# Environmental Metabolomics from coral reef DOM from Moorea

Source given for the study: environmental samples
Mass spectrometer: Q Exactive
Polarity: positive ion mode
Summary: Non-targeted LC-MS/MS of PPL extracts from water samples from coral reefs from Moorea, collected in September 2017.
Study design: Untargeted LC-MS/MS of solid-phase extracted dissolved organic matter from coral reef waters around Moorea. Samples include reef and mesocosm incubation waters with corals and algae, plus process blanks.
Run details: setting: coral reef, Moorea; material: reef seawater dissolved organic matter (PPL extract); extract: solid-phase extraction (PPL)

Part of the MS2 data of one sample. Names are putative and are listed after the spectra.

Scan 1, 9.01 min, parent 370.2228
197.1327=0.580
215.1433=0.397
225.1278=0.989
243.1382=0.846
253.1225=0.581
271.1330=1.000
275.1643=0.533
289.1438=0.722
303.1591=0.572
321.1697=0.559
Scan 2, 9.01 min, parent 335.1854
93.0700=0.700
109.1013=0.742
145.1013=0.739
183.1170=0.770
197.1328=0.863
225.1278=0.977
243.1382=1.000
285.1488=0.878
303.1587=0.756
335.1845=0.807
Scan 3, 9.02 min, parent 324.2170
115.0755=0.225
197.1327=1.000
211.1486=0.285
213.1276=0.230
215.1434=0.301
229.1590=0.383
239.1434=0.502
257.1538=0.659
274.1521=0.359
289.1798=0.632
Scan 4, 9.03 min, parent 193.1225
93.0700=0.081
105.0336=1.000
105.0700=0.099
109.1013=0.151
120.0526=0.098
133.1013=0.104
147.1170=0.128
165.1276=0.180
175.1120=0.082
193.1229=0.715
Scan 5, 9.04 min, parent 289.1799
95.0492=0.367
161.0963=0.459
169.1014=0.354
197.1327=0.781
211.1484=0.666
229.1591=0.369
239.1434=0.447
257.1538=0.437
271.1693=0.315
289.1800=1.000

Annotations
1 (370.2228): C19H32NO6+; most likely C19H28O6 as [M+NH4]+. No structure assigned. Confidence 0.96.
Fragment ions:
- m/z 321.1697 C18H25O5+
- m/z 303.1591 C18H23O4+
- m/z 289.1438 C17H21O4+
- m/z 275.1643 C17H23O3+
- m/z 271.1330 C17H19O3+
- m/z 253.1225 C17H17O2+
- m/z 243.1382 C16H19O2+
- m/z 225.1278 C16H17O+
- m/z 197.1327 C15H17+
2 (335.1854): Ion formula C19H27O5+; adduct and structure open.
Fragment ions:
- m/z 335.1845 precursor
- m/z 303.1587 C18H23O4+
- m/z 285.1488 C18H21O3+
- m/z 243.1382 C16H19O2+
- m/z 225.1278 C16H17O+
- m/z 197.1328 C15H17+
- m/z 183.1170 C14H15+
- m/z 109.1013 C8H13+
- m/z 93.0700 C7H9+
3 (324.2170): C18H30NO4+; most likely C18H26O4 as [M+NH4]+. No structure assigned. Confidence 0.94.
Fragment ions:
- m/z 289.1798 C18H25O3+
- m/z 257.1538 C17H21O2+
- m/z 239.1434 C17H19O+
- m/z 229.1590 C16H21O+
- m/z 215.1434 C15H19O+
- m/z 213.1276 C15H17O+
- m/z 211.1486 C16H19+
- m/z 197.1327 C15H17+
- m/z 115.0755 C6H11O2+
4 (193.1225): Ion formula C12H17O2+; adduct and structure open. Confidence 1.00.
Fragment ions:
- m/z 193.1229 precursor
- m/z 175.1120 C12H15O+
- m/z 165.1276 C11H17O+
- m/z 147.1170 C11H15+
- m/z 133.1013 C10H13+
- m/z 109.1013 C8H13+
- m/z 105.0700 C8H9+
- m/z 105.0336 C7H5O+
- m/z 93.0700 C7H9+
5 (289.1799): Ion formula C18H25O3+; adduct and structure open. Confidence 1.00.
Fragment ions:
- m/z 289.1800 precursor
- m/z 271.1693 C18H23O2+
- m/z 257.1538 C17H21O2+
- m/z 239.1434 C17H19O+
- m/z 229.1591 C16H21O+
- m/z 211.1484 C16H19+
- m/z 197.1327 C15H17+
- m/z 169.1014 C13H13+
- m/z 161.0963 C11H13O+
- m/z 95.0492 C6H7O+
